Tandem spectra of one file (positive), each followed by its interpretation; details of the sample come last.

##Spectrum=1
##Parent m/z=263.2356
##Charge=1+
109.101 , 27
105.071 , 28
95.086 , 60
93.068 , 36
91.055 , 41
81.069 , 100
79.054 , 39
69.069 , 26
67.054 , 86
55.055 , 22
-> Ion C18H31O+, likely [M+H]+ of C18H30O; structure open. Retention 37.8 min.
Peak assignments: 55.055 = C4H7+; 67.054 = C5H7+ (loss of C13H24O); 69.069 = C5H9+ (loss of C13H22O); 79.054 = C6H7+ (loss of C12H24O); 81.069 = C6H9+ (loss of C12H22O); 91.055 = C7H7+ (loss of C11H24O); 93.068 = C7H9+ (loss of C11H22O); 95.086 = C7H11+ (loss of C11H20O); 105.071 = C8H9+ (loss of C10H22O); 109.101 = C8H13+ (loss of C10H18O)

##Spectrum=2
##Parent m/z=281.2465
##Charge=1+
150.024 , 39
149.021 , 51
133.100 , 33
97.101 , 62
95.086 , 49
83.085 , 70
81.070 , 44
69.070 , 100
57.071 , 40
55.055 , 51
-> The ion is C18H33O2+. Retention 37.5 min.
Peak assignments: 55.055 = C4H7+; 57.071 = C4H9+; 69.070 = C5H9+; 81.070 = C6H9+; 83.085 = C6H11+ (loss of C12H22O2); 95.086 = C7H11+ (loss of C11H22O2); 97.101 = C7H13+ (loss of C11H20O2)

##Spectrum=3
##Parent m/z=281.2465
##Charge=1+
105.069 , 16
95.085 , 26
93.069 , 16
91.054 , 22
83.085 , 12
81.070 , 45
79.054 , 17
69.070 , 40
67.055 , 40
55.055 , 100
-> C18H32O2, seen as [M+H]+: FA 18:2. The spectrum does not separate it from Chaulmoogric Acid. Retention 37.5 min.
Peak assignments: 55.055 = C4H7+; 67.055 = C5H7+; 69.070 = C5H9+; 79.054 = C6H7+; 81.070 = C6H9+; 83.085 = C6H11+ (loss of C12H22O2); 91.054 = C7H7+ (loss of C11H26O2); 93.069 = C7H9+ (loss of C11H24O2); 95.085 = C7H11+ (loss of C11H22O2); 105.069 = C8H9+ (loss of C10H24O2)

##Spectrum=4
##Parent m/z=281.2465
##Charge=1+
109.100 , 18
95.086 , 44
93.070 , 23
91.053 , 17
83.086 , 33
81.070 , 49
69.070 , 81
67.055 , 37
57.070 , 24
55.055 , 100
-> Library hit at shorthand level: FA 18:2 | C18H32O2 | [M+H]+. Retention 37.7 min.
Peak assignments: 55.055 = C4H7+; 57.070 = C4H9+; 67.055 = C5H7+; 69.070 = C5H9+; 81.070 = C6H9+; 83.086 = C6H11+ (loss of C12H22O2); 91.053 = C7H7+ (loss of C11H26O2); 93.070 = C7H9+ (loss of C11H24O2); 95.086 = C7H11+ (loss of C11H22O2); 109.100 = C8H13+ (loss of C10H20O2)

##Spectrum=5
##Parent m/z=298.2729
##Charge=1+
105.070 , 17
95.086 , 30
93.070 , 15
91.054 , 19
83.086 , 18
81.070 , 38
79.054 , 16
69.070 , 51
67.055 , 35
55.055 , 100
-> The ion is C18H36NO2+. Retention 37.8 min.
Peak assignments: 55.055 = C4H7+; 67.055 = C5H7+; 69.070 = C5H9+; 79.054 = C6H7+; 81.070 = C6H9+; 83.086 = C6H11+; 91.054 = C7H7+; 93.070 = C7H9+; 95.086 = C7H11+; 105.070 = C8H9+ (loss of C10H27NO2)

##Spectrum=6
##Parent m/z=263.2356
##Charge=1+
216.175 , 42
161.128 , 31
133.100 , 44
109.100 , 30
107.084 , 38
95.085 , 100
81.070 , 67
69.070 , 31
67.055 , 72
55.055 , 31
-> The ion is C18H31O+. Retention 37.6 min.
Peak assignments: 55.055 = C4H7+; 67.055 = C5H7+ (loss of C13H24O); 69.070 = C5H9+ (loss of C13H22O); 81.070 = C6H9+ (loss of C12H22O); 95.085 = C7H11+ (loss of C11H20O); 107.084 = C8H11+ (loss of C10H20O); 109.100 = C8H13+ (loss of C10H18O)

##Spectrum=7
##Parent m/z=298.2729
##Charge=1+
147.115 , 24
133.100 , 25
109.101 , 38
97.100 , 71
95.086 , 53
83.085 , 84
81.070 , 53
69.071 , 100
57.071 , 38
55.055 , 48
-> The ion is C18H36NO2+. Retention 37.7 min.
Peak assignments: 55.055 = C4H7+; 57.071 = C4H9+; 69.071 = C5H9+; 81.070 = C6H9+; 83.085 = C6H11+; 95.086 = C7H11+; 97.100 = C7H13+; 109.101 = C8H13+ (loss of C10H23NO2); 147.115 = C11H15+ (loss of C7H21NO2)

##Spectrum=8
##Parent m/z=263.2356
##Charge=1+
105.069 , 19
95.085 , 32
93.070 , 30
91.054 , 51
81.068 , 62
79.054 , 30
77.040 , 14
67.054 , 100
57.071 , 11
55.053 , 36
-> Ion C18H31O+, likely [M+H]+ of C18H30O; structure open. Retention 37.6 min.
Peak assignments: 55.053 = C4H7+; 57.071 = C4H9+; 67.054 = C5H7+ (loss of C13H24O); 77.040 = C6H5+ (loss of C12H26O); 79.054 = C6H7+ (loss of C12H24O); 81.068 = C6H9+ (loss of C12H22O); 91.054 = C7H7+ (loss of C11H24O); 93.070 = C7H9+ (loss of C11H22O); 95.085 = C7H11+ (loss of C11H20O); 105.069 = C8H9+ (loss of C10H22O)

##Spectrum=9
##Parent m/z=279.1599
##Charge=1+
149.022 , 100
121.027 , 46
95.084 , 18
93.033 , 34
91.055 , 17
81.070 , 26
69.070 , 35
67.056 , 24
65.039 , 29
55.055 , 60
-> Ion C16H23O4+, likely [M+H]+ of C16H22O4; structure open. Retention 37.6 min.
Peak assignments: 55.055 = C4H7+; 65.039 = C5H5+; 69.070 = C5H9+; 81.070 = C6H9+ (loss of C10H14O4); 91.055 = C7H7+ (loss of C9H16O4); 93.033 = C6H5O+ (loss of C10H18O3); 95.084 = C7H11+ (loss of C9H12O4); 121.027 = C7H5O2+ (loss of C9H18O2); 149.022 = C8H5O3+ (loss of C8H18O)
Ranked candidates for C16H22O4 [M+H]+: Dibutyl phthalate, CCCCOC(=O)c1ccccc1C(=O)OCCCC, p=0.46; Diisobutyl phthalate, CC(C)COC(=O)c1ccccc1C(=O)OCC(C)C, p=0.24; MEHP, CCCCC(CC)COC(=O)c1ccccc1C(=O)O, p=0.05; Octyl hydrogen phthalate, CCCCCCCCOC(=O)c1ccccc1C(=O)O, p=0.04; other, p=0.21

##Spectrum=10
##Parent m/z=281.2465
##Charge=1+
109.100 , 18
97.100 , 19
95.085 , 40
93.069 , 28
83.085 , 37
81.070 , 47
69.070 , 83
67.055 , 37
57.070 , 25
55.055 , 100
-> FA 18:2, C18H32O2, [M+H]+ (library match). The chain is known only by its carbons and double bonds. Retention 37.8 min.
Peak assignments: 55.055 = C4H7+; 57.070 = C4H9+; 67.055 = C5H7+; 69.070 = C5H9+; 81.070 = C6H9+; 83.085 = C6H11+ (loss of C12H22O2); 93.069 = C7H9+ (loss of C11H24O2); 95.085 = C7H11+ (loss of C11H22O2); 97.100 = C7H13+ (loss of C11H20O2); 109.100 = C8H13+ (loss of C10H20O2)

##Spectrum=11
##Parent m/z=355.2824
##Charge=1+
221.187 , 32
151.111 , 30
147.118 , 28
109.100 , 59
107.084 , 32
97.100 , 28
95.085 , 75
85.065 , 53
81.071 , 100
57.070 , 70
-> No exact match. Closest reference: FA 18:2;O ([M+H]+ 297.2424), shifted by +58.0419 (+C3H6O). Formula C21H38O4, [M+H]+. The scaffold is a hypothesis. Retention 37.5 min.
Peak assignments: 57.070 = C4H9+; 81.071 = C6H9+; 85.065 = C5H9O+; 95.085 = C7H11+; 97.100 = C7H13+; 107.084 = C8H11+; 109.100 = C8H13+; 151.111 = C10H15O+

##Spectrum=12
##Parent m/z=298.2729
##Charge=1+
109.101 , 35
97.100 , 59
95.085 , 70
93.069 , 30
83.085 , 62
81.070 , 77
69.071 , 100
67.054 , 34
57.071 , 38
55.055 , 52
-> The ion is C18H36NO2+. Retention 37.5 min.
Peak assignments: 55.055 = C4H7+; 67.054 = C5H7+; 69.071 = C5H9+; 81.070 = C6H9+; 83.085 = C6H11+; 93.069 = C7H9+; 95.085 = C7H11+; 97.100 = C7H13+; 109.101 = C8H13+ (loss of C10H23NO2)

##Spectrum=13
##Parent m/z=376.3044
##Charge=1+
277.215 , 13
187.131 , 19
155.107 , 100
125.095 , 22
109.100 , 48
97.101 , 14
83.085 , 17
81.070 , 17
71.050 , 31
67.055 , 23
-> Ion C20H42NO5+, likely [M+NH4]+ of C20H38O5; structure open. Retention 37.8 min.
Peak assignments: 67.055 = C5H7+; 71.050 = C4H7O+; 81.070 = C6H9+; 83.085 = C6H11+; 97.101 = C7H13+; 109.100 = C8H13+; 125.095 = C8H13O+; 155.107 = C9H15O2+; 187.131 = C10H19O3+ (loss of C10H23NO2); 277.215 = C18H29O2+ (loss of C2H13NO3)
Ranked candidates for C20H38O5 [M+NH4]+: 9,10-dimethoxy-13-hydroxy-11-octadecenoic acid, CCCCCC(O)C=CC(OC)C(CCCCCCCC(=O)O)OC, p=0.07; 11,13-dimethoxy-12-hydroxy-9-octadecenoic acid, CCCCCC(OC)C(O)C(C=CCCCCCCCC(=O)O)OC, p=0.05; 13-ethoxy-9,10-dihydroxyoctadec-11-enoic acid, CCCCCC(C=CC(O)C(O)CCCCCCCC(=O)O)OCC, p=0.03; other, p=0.85

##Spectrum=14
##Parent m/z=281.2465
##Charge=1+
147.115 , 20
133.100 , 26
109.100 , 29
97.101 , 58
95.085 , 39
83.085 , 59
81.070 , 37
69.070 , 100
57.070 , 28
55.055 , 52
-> The ion is C18H33O2+. Retention 37.7 min.
Peak assignments: 55.055 = C4H7+; 57.070 = C4H9+; 69.070 = C5H9+; 81.070 = C6H9+; 83.085 = C6H11+ (loss of C12H22O2); 95.085 = C7H11+ (loss of C11H22O2); 97.101 = C7H13+ (loss of C11H20O2); 109.100 = C8H13+ (loss of C10H20O2); 147.115 = C11H15+ (loss of C7H18O2)

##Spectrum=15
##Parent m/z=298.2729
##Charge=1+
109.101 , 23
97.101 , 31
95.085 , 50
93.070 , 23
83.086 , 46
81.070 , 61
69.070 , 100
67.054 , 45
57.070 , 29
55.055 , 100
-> The ion is C18H36NO2+. Retention 37.8 min.
Peak assignments: 55.055 = C4H7+; 57.070 = C4H9+; 67.054 = C5H7+; 69.070 = C5H9+; 81.070 = C6H9+; 83.086 = C6H11+; 93.070 = C7H9+; 95.085 = C7H11+; 97.101 = C7H13+; 109.101 = C8H13+ (loss of C10H23NO2)

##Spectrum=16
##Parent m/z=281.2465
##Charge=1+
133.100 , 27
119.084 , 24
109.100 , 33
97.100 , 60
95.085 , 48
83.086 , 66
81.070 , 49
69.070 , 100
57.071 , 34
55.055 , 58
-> The ion is C18H33O2+. Likely class: Fatty Acyls. Retention 37.8 min.
Peak assignments: 55.055 = C4H7+; 57.071 = C4H9+; 69.070 = C5H9+; 81.070 = C6H9+; 83.086 = C6H11+ (loss of C12H22O2); 95.085 = C7H11+ (loss of C11H22O2); 97.100 = C7H13+ (loss of C11H20O2); 109.100 = C8H13+ (loss of C10H20O2); 119.084 = C9H11+ (loss of C9H22O2)

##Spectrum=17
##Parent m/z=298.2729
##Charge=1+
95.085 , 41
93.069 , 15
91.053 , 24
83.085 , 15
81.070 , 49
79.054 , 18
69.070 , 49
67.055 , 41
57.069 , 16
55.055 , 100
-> The ion is C18H36NO2+. Retention 37.5 min.
Peak assignments: 55.055 = C4H7+; 57.069 = C4H9+; 67.055 = C5H7+; 69.070 = C5H9+; 79.054 = C6H7+; 81.070 = C6H9+; 83.085 = C6H11+; 91.053 = C7H7+; 93.069 = C7H9+; 95.085 = C7H11+

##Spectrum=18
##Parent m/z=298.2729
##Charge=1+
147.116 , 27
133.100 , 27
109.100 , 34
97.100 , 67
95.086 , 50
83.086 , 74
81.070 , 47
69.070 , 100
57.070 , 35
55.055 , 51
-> The ion is C18H36NO2+. Retention 37.8 min.
Peak assignments: 55.055 = C4H7+; 57.070 = C4H9+; 69.070 = C5H9+; 81.070 = C6H9+; 83.086 = C6H11+; 95.086 = C7H11+; 97.100 = C7H13+; 109.100 = C8H13+ (loss of C10H23NO2); 147.116 = C11H15+ (loss of C7H21NO2)

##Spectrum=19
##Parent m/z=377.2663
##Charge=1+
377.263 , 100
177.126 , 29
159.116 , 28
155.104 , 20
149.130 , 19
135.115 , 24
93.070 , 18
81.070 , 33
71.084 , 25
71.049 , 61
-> The ion is C21H38NaO4+. This ion alone may not settle the call. Retention 37.5 min.
Peak assignments: 71.049 = C4H7O+; 71.084 = C5H11+; 81.070 = C6H9+; 93.070 = C7H9+; 155.104 = C7H16NaO2+; 159.116 = C12H15+; 177.126 = C12H17O+; 377.263 = C21H38NaO4+ precursor

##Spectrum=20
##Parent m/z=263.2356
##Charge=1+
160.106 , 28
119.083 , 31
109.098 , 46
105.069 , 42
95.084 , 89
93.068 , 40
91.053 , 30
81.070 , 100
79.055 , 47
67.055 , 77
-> The ion is C18H31O+. Likely class: Fatty Acyls. Retention 37.6 min.
Peak assignments: 67.055 = C5H7+ (loss of C13H24O); 79.055 = C6H7+ (loss of C12H24O); 81.070 = C6H9+ (loss of C12H22O); 91.053 = C7H7+ (loss of C11H24O); 93.068 = C7H9+ (loss of C11H22O); 95.084 = C7H11+ (loss of C11H20O); 105.069 = C8H9+ (loss of C10H22O); 119.083 = C9H11+ (loss of C9H20O)

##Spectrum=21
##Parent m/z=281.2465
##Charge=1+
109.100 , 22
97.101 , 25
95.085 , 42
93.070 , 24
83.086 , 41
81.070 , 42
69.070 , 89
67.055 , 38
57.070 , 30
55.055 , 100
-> C18H32O2, seen as [M+H]+: FA 18:2. Double-bond position and branching are not determined. Retention 37.6 min.
Peak assignments: 55.055 = C4H7+; 57.070 = C4H9+; 67.055 = C5H7+; 69.070 = C5H9+; 81.070 = C6H9+; 83.086 = C6H11+ (loss of C12H22O2); 93.070 = C7H9+ (loss of C11H24O2); 95.085 = C7H11+ (loss of C11H22O2); 97.101 = C7H13+ (loss of C11H20O2); 109.100 = C8H13+ (loss of C10H20O2)

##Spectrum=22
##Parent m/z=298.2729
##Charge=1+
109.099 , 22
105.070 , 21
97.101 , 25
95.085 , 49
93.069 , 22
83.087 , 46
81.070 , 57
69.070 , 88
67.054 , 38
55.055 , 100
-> The ion is C18H36NO2+. Retention 37.7 min.
Peak assignments: 55.055 = C4H7+; 67.054 = C5H7+; 69.070 = C5H9+; 81.070 = C6H9+; 83.087 = C6H11+; 93.069 = C7H9+; 95.085 = C7H11+; 97.101 = C7H13+; 105.070 = C8H9+ (loss of C10H27NO2); 109.099 = C8H13+ (loss of C10H23NO2)

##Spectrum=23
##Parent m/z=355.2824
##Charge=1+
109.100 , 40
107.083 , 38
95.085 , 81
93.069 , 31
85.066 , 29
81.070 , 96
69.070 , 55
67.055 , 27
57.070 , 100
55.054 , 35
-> The ion is C21H39O4+. Retention 37.5 min.
Peak assignments: 55.054 = C4H7+; 57.070 = C4H9+; 67.055 = C5H7+; 69.070 = C5H9+; 81.070 = C6H9+; 93.069 = C7H9+; 95.085 = C7H11+; 109.100 = C8H13+

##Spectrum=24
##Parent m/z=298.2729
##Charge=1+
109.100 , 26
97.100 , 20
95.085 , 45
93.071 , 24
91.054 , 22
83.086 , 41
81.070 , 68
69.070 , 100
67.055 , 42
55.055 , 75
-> The ion is C18H36NO2+. Retention 37.5 min.
Peak assignments: 55.055 = C4H7+; 67.055 = C5H7+; 69.070 = C5H9+; 81.070 = C6H9+; 83.086 = C6H11+; 91.054 = C7H7+; 93.071 = C7H9+; 95.085 = C7H11+; 97.100 = C7H13+; 109.100 = C8H13+ (loss of C10H23NO2)

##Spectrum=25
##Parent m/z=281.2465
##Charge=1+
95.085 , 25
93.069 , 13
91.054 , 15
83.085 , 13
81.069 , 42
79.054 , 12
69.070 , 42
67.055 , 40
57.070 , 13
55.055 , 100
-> C18H32O2, [M+H]+: FA 18:2 or an isomer (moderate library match). The spectrum does not separate it from Chaulmoogric Acid. Retention 37.6 min.
Peak assignments: 55.055 = C4H7+; 57.070 = C4H9+; 67.055 = C5H7+; 69.070 = C5H9+; 79.054 = C6H7+; 81.069 = C6H9+; 83.085 = C6H11+ (loss of C12H22O2); 91.054 = C7H7+ (loss of C11H26O2); 93.069 = C7H9+ (loss of C11H24O2); 95.085 = C7H11+ (loss of C11H22O2)

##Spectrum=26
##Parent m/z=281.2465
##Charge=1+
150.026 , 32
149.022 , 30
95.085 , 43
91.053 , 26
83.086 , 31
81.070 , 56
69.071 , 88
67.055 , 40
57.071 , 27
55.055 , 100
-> C18H32O2, seen as [M+H]+: FA 18:2. Retention 37.5 min.
Peak assignments: 55.055 = C4H7+; 57.071 = C4H9+; 67.055 = C5H7+; 69.071 = C5H9+; 81.070 = C6H9+; 83.086 = C6H11+ (loss of C12H22O2); 91.053 = C7H7+ (loss of C11H26O2); 95.085 = C7H11+ (loss of C11H22O2)

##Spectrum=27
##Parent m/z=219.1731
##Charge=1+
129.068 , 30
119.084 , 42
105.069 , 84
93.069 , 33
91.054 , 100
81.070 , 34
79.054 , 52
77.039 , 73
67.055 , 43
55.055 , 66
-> The ion is C15H23O+. Retention 37.7 min.
Peak assignments: 55.055 = C4H7+ (loss of C11H16O); 67.055 = C5H7+ (loss of C10H16O); 77.039 = C6H5+ (loss of C9H18O); 79.054 = C6H7+ (loss of C9H16O); 81.070 = C6H9+ (loss of C9H14O); 91.054 = C7H7+ (loss of C8H16O); 93.069 = C7H9+ (loss of C8H14O); 105.069 = C8H9+ (loss of C7H14O); 119.084 = C9H11+ (loss of C6H12O)

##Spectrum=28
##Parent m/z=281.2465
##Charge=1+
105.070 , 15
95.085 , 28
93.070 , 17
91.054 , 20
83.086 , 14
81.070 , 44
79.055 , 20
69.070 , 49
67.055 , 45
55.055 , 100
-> FA 18:2, C18H32O2, [M+H]+ (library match). The isomer Chaulmoogric Acid fits about as well. Retention 37.8 min.
Peak assignments: 55.055 = C4H7+; 67.055 = C5H7+; 69.070 = C5H9+; 79.055 = C6H7+; 81.070 = C6H9+; 83.086 = C6H11+ (loss of C12H22O2); 91.054 = C7H7+ (loss of C11H26O2); 93.070 = C7H9+ (loss of C11H24O2); 95.085 = C7H11+ (loss of C11H22O2); 105.070 = C8H9+ (loss of C10H24O2)

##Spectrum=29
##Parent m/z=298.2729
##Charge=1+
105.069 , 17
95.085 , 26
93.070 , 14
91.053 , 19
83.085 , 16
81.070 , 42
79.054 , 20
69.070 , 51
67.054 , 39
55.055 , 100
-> The ion is C18H36NO2+. Retention 37.7 min.
Peak assignments: 55.055 = C4H7+; 67.054 = C5H7+; 69.070 = C5H9+; 79.054 = C6H7+; 81.070 = C6H9+; 83.085 = C6H11+; 91.053 = C7H7+; 93.070 = C7H9+; 95.085 = C7H11+; 105.069 = C8H9+ (loss of C10H27NO2)

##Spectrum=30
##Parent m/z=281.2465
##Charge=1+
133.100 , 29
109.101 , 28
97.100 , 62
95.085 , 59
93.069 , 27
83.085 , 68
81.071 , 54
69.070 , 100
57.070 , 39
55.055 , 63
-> The ion is C18H33O2+. Retention 37.6 min.
Peak assignments: 55.055 = C4H7+; 57.070 = C4H9+; 69.070 = C5H9+; 81.071 = C6H9+; 83.085 = C6H11+ (loss of C12H22O2); 93.069 = C7H9+ (loss of C11H24O2); 95.085 = C7H11+ (loss of C11H22O2); 97.100 = C7H13+ (loss of C11H20O2); 109.101 = C8H13+ (loss of C10H20O2)

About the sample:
Organism or sample type: Sarcandra hainanensis
Mass spectrometer: 6520B Q-TOF LC/MS
Preparation in this study: Plant extract analysed by UPLC-MS/MS on an Agilent 6520B Q-TOF in positive mode, with separate acquisitions for precursor ranges 200-400, 400-600 and 600-1000.
Run details: material: plant extract
Dataset: UPLC-MS/MS data of Sarcandra hainanensis extract
MassIVE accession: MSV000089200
